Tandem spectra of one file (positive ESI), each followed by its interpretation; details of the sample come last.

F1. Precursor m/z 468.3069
strong (>30%): 313.2732 [C19H37O3+] 468.3076 [precursor]
medium (5-30%): 314.2773 450.2975 [C22H45NO6P+ loss of H2O] 76.0754 [C3H10NO+] 325.2742 [C20H37O3+] 95.0855 [C7H11+] 85.1011 [C6H13+] 83.0854 [C6H11+]
weak (<5%): 156.0420 [C3H11NO4P+] 89.0593 [C4H9O2+] 133.0858 [C6H13O3+] 71.0850 [C5H11+] 109.1014 [C8H13+] 81.0698 326.2768 97.1011 466.2952 230.0780 296.2952 451.3004 123.1166
Ion formula C22H47NO7P+; adduct and structure open. Class: Glycerophospholipids. (p = 0.99). Retention time: 11.7 min.

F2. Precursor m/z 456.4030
strong (>30%): 142.1223 [C8H16NO+] 456.4038 [precursor] 283.2637 [C18H35O2+]
medium (5-30%): 174.1489 [C9H20NO2+] 284.2672 143.1257
weak (<5%): 118.0866 [C5H12NO2+] 74.0597 [C3H8NO+] 100.0751 123.1168 124.1125 95.0856 356.3176 78.0549 81.0694 85.1015 109.1004
Best ion formula, uncertain: C27H54NO4+. (p = 0.62). Retention time: 18.2 min.

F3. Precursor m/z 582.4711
strong (>30%): 582.4708 [precursor] 368.3520 [C23H46NO2+] 311.2942 [C20H39O2+] 123.1164 [C9H15+] 102.0907 [C5H12NO+]
medium (5-30%): 81.0694 [C6H9+] 369.3546 312.2964 115.0388 [C5H7O3+] 84.0809 [C5H10N+] 95.0855 [C7H11+]
weak (<5%): 124.1188 128.1064 [C7H14NO+] 115.0861 116.0703 [C5H10NO2+]
Ion formula C34H64NO6+; adduct and structure open. (p = 0.93). Retention time: 18.5 min.

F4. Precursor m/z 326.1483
strong (>30%): 167.0598 [C11H7N2+] 185.0704 [C11H9N2O+]
medium (5-30%): 326.1492 [precursor] 195.0548 [C12H7N2O+] 280.1436 [C17H18N3O+ loss of CH2O2] 168.0631 213.0652 [C12H9N2O2+]
weak (<5%): 186.0736 194.0712 262.1342 281.1477 140.0491 212.0818 196.0578 214.0676 81.0694 95.0856 119.0489
Likely formula C18H19N3O3 ([M+H]+, ion C18H20N3O3+). (p = 0.96). Retention time: 10.3 min.
Ranked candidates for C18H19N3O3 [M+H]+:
  CC(C)CC(NC(=O)c1cc2c(cn1)[nH]c1ccccc12)C(=O)O (51%)
  CCC(C)C(NC(=O)c1cc2c(cn1)[nH]c1ccccc12)C(=O)O (7%)
  something else (42%)

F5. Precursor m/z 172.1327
strong (>30%): 109.1011 [C8H13+ loss of CH5NO2] 155.1066 [C9H15O2+ loss of NH3] 135.0800
medium (5-30%): 79.0540 [C6H7+ loss of C3H11NO2] 93.0698 [C7H9+ loss of C2H9NO2] 67.0539 [C5H7+] 107.0850 [C8H11+ loss of CH7NO2] 81.0699 [C6H9+ loss of C3H9NO2] 91.0542 [C7H7+ loss of C2H11NO2] 125.0959 [C8H13O+ loss of CH5NO] 153.0916 95.0855 [C7H11+ loss of C2H7NO2] 110.1046 152.1066 156.1096 77.0384 [C6H5+ loss of C3H13NO2] 170.1174 83.0854 [C6H11+ loss of C3H7NO2] 111.0801 [C7H11O+ loss of C2H7NO] 172.1347 [precursor] 137.0959 [C9H13O+ loss of H2O + NH3] 117.0695
weak (<5%): 119.0852 [C9H11+ loss of 2 H2O + NH3] 94.0730
Ion formula C9H18NO2+; adduct and structure open. (p = 1.00). Retention time: 13.3 min.

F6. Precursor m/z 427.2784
strong (>30%): 70.0282 [C3H4NO+] 159.0763 [C6H11N2O3+] 90.0546 [C3H8NO2+] 338.2330 [C19H32NO4+ loss of C3H7NO2] 141.0658 [C6H9N2O2+]
medium (5-30%): 320.2223 [C19H30NO3+] 409.2691 [C22H37N2O5+ loss of H2O] 339.2362 124.0386 [C6H6NO2+] 160.0791 427.2785 [precursor]
weak (<5%): 285.2414 [C17H33O3+] 321.2266 71.0316
Likely formula C22H38N2O6 ([M+H]+, ion C22H39N2O6+). Class: Carboxylic acids and derivatives. (p = 0.86). Retention time: 10.6 min.

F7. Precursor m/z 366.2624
strong (>30%): 366.2635 [precursor] 277.2156 [C18H29O2+ loss of C3H7NO2] 121.1009 [C9H13+] 348.2526 90.0546 [C3H8NO2+]
medium (5-30%): 93.0697 [C7H9+] 135.1164 [C10H15+] 81.0694 [C6H9+] 95.0853 [C7H11+] 147.1162 [C11H15+] 107.0853 [C8H11+] 79.0541 [C6H7+] 91.0541 [C7H7+] 83.0853 [C6H11+] 133.1008 [C10H13+] 349.2571 109.1006 [C8H13+] 67.0546 72.0441 105.0695 [C8H9+] 119.0849 [C9H11+] 306.2412 259.2061 [C18H27O+] 161.1322 [C12H17+] 278.2204 149.1313 [C11H17+] 159.1151 145.1004 125.0968 [C8H13O+] 137.0963 [C9H13O+] 324.2531 111.0804 [C7H11O+] 149.0965 [C10H13O+]
weak (<5%): 163.1112 [C11H15O+] 122.1045 99.0808 [C6H11O+]
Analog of FA 18:2 amide of alanine; mass difference +13.9793, +O -H2. (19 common, 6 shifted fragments) Ion C21H36NO4+, neutral C21H35NO4. The formula is firmer than the structure. Retention time: 10.3 min.

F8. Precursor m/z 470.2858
strong (>30%): 470.2863 [precursor] 329.2682 [C19H37O4+] 98.9839 [H4O4P+] 155.0100 [C3H8O5P+]
medium (5-30%): 409.2342 [C19H38O7P+ loss of C2H7NO] 452.2765 [C21H43NO7P+ loss of H2O] 330.2725 216.0629 [C5H15NO6P+] 97.1012 [C7H13+] 75.0434 [C3H7O2+] 83.0849 [C6H11+] 173.0206 [C3H10O6P+] 453.2791
weak (<5%): 69.0700 [C5H9+] 111.1163 [C8H15+] 410.2370 142.0261 [C2H9NO4P+]
Likely formula C21H44NO8P ([M+H]+, ion C21H45NO8P+). (p = 0.98). Retention time: 10.6 min.
Ranked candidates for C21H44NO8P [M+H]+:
  NCCOP(=O)(O)OCC(O)COCCCCCCCCCCCCCCCC(=O)O (in silico) (10%)
  something else (90%)

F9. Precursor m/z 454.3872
strong (>30%): 123.1166 [C9H15+] 314.2684 [C18H36NO3+] 239.2366 [C16H31O+] 81.0693 [C6H9+]
medium (5-30%): 454.3875 [precursor] 100.0753 [C5H10NO+] 95.0854 [C7H11+] 72.0804 [C4H10N+] 74.0594 [C3H8NO+] 315.2723 240.2394 257.2476 [C16H33O2+] 85.1010 [C6H13+] 109.1002 [C8H13+] 124.1195 71.0849 [C5H11+] 83.0850 [C6H11+] 156.1385 [C9H18NO+] 98.0597 [C5H8NO+] 97.1008 [C7H13+] 142.0854 [C7H12NO2+]
weak (<5%): 398.3243 [C23H44NO4+ loss of C4H8] 79.0535 [C6H7+] 85.0644 83.0727 99.1163
Ion formula C27H52NO4+; adduct and structure open. (p = 0.96). Retention time: 18.8 min.

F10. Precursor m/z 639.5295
strong (>30%): 115.0865 [C5H11N2O+] 639.5300 [precursor]
medium (5-30%): 70.0653 [C4H8N+] 116.0707 [C5H10NO2+] 352.2849 [C21H38NO3+] 133.0978 [C5H13N2O2+]
weak (<5%): 102.1270 [C6H16N+]
Likely formula C37H70N2O6 ([M+H]+, ion C37H71N2O6+). Class: Carboxylic acids and derivatives. (p = 0.92). Retention time: 20.9 min.

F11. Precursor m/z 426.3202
strong (>30%): 202.1073 [C9H16NO4+] 426.3197 [precursor] 123.1169 [C9H15+] 102.0914 [C5H12NO+] 311.2945 [C20H39O2+] 326.2681 [C19H36NO3+]
medium (5-30%): 145.0496 [C6H9O4+] 81.0698 [C6H9+] 368.3525 84.0804 [C5H10N+] 326.7710 140.1427 [C9H18N+] 312.2981 203.1115 95.0849 [C7H11+] 324.2168 [C18H30NO4+] 369.3551
weak (<5%): 228.1233 [C11H18NO4+] 124.1200 85.1011 [C6H13+]
Best ion formula, uncertain: C24H44NO5+. (p = 0.68). Retention time: 23.0 min.

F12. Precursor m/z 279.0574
strong (>30%): 144.0441 [C9H6NO+] 136.0212 [C7H6NS+] 279.0582 [precursor]
medium (5-30%): 145.0473 162.0000 149.0222
weak (<5%): 116.0484 180.0107 137.0237 134.0066
Likely formula C16H10N2OS ([M+H]+, ion C16H11N2OS+). (p = 0.99). Retention time: 10.7 min.
Ranked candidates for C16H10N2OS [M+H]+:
  O=C(c1nc2ccccc2s1)c1c[nH]c2ccccc12 (in silico) (21%)
  something else (79%)

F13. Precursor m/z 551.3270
strong (>30%): 327.0779 [C18H16O4P+] 383.1410 [C22H24O4P+] 551.3281 [precursor] 495.2654 [C30H40O4P+ loss of C4H8] 439.2036 [C26H32O4P+]
medium (5-30%): 328.0811 384.1450 496.2685 251.0468 [C12H12O4P+] 440.2070 549.4864 147.1173 [C11H15+]
weak (<5%): 385.1465 307.1097 95.0848 329.0843 441.2092 91.0541 83.0847 81.0697
Ion formula C34H48O4P+; adduct and structure open. (p = 0.99). Retention time: 19.1 min.

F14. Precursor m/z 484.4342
strong (>30%): 142.1223 [C8H16NO+] 484.4348 [precursor]
medium (5-30%): 311.2943 [C20H39O2+] 174.1483 [C9H20NO2+] 143.1253 78.0544 [C2H8NO2+] 312.2985 123.1164 [C9H15+] 100.0749 [C5H10NO+]
weak (<5%): 118.0857 [C5H12NO2+] 81.0695 [C6H9+] 74.0593 124.1132 95.0852 344.3157 97.1002 85.1007 175.1522
Best ion formula, uncertain: C29H58NO4+. (p = 0.82). Retention time: 19.5 min.

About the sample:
Organism: Burkholderia cenocepacia
Mass spectrometer: impact II
Strain: J2315
Method: positive mode, impact II
Extract: ethyl acetate
Medium: M9 minimal medium
Data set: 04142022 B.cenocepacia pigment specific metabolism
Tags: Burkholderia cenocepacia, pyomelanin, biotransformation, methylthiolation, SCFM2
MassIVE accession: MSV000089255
